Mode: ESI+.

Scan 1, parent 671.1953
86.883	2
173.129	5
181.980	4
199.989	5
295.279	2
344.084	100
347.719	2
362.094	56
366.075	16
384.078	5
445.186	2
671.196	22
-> Unknown. tR 3.0 min.

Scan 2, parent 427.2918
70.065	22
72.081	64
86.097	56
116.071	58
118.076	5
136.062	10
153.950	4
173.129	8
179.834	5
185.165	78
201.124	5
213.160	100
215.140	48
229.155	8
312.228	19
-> Likely formula C21H38N4O5 ([M+H]+, ion C21H39N4O5+). tR 2.8 min.
Assigned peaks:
70.065: C4H8N+
72.081: C4H10N+
86.097: C5H12N+
116.071: C5H10NO2+
173.129: C8H17N2O2+
185.165: C10H21N2O+
201.124: C9H17N2O3+
213.160: C11H21N2O2+
215.140: C10H19N2O3+
229.155: C11H21N2O3+ (loss of C10H18N2O2)
312.228: C16H30N3O3+ (loss of C5H9NO2)
Candidates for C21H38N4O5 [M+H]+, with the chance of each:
CC(C)CC(N)C(=O)NC(C(=O)NC(C(=O)N1CCCC1C(=O)O)C(C)C)C(C)C (in silico) 0.05
CCC(C)C(N)C(=O)NC(C(=O)NC(C(=O)N1CCCC1C(=O)O)C(C)C)C(C)C (in silico) 0.05
none of these 0.90

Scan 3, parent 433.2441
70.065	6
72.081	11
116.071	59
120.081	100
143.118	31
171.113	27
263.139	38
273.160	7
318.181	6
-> Likely formula C22H32N4O5 ([M+H]+, ion C22H33N4O5+). tR 2.9 min.
Assigned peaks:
70.065: C4H8N+
72.081: C4H10N+
116.071: C5H10NO2+
120.081: C8H10N+
143.118: C7H15N2O+
171.113: C8H15N2O2+
263.139: C14H19N2O3+ (loss of C8H14N2O2)
273.160: C16H21N2O2+ (loss of C6H12N2O3)
318.181: C17H24N3O3+ (loss of C5H9NO2)
Candidates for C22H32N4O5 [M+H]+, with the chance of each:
CC(N)C(=O)NC(C(=O)NC(Cc1ccccc1)C(=O)N1CCCC1C(=O)O)C(C)C (in silico) 0.14
none of these 0.86

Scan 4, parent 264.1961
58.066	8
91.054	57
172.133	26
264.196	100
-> Likely formula C16H26NO2 ([M]+, ion C16H26NO2+). Likely class: Benzene and substituted derivatives. tR 2.8 min.
Assigned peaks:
58.066: C3H8N+
91.054: C7H7+ (loss of C9H19NO2)
172.133: C9H18NO2+ (loss of C7H8)
264.196: C16H26NO2+ (precursor)
Candidates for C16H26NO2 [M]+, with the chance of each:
C[N+](C)(CCCCCCC(=O)O)Cc1ccccc1 (in silico) 0.18
none of these 0.82

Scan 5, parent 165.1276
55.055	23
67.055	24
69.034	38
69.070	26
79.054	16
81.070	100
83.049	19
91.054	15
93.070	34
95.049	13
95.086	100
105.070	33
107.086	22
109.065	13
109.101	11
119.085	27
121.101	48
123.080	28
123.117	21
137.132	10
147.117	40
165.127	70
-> The ion is C11H17O+. tR 2.9 min.
Assigned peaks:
55.055: C4H7+ (loss of C7H10O)
67.055: C5H7+ (loss of C6H10O)
69.034: C4H5O+ (loss of C7H12)
69.070: C5H9+ (loss of C6H8O)
79.054: C6H7+ (loss of C5H10O)
81.070: C6H9+ (loss of C5H8O)
83.049: C5H7O+ (loss of C6H10)
91.054: C7H7+ (loss of C4H10O)
93.070: C7H9+ (loss of C4H8O)
95.049: C6H7O+ (loss of C5H10)
95.086: C7H11+ (loss of C4H6O)
105.070: C8H9+ (loss of C3H8O)
107.086: C8H11+ (loss of C3H6O)
109.065: C7H9O+ (loss of C4H8)
109.101: C8H13+ (loss of C3H4O)
119.085: C9H11+ (loss of C2H6O)
121.101: C9H13+ (loss of C2H4O)
123.080: C8H11O+ (loss of C3H6)
123.117: C9H15+ (loss of C2H2O)
137.132: C10H17+ (loss of CO)
147.117: C11H15+ (loss of H2O)
165.127: C11H17O+ (precursor)

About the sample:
Source given for the study: environmental samples
Acquired on: Q Exactive
Sample: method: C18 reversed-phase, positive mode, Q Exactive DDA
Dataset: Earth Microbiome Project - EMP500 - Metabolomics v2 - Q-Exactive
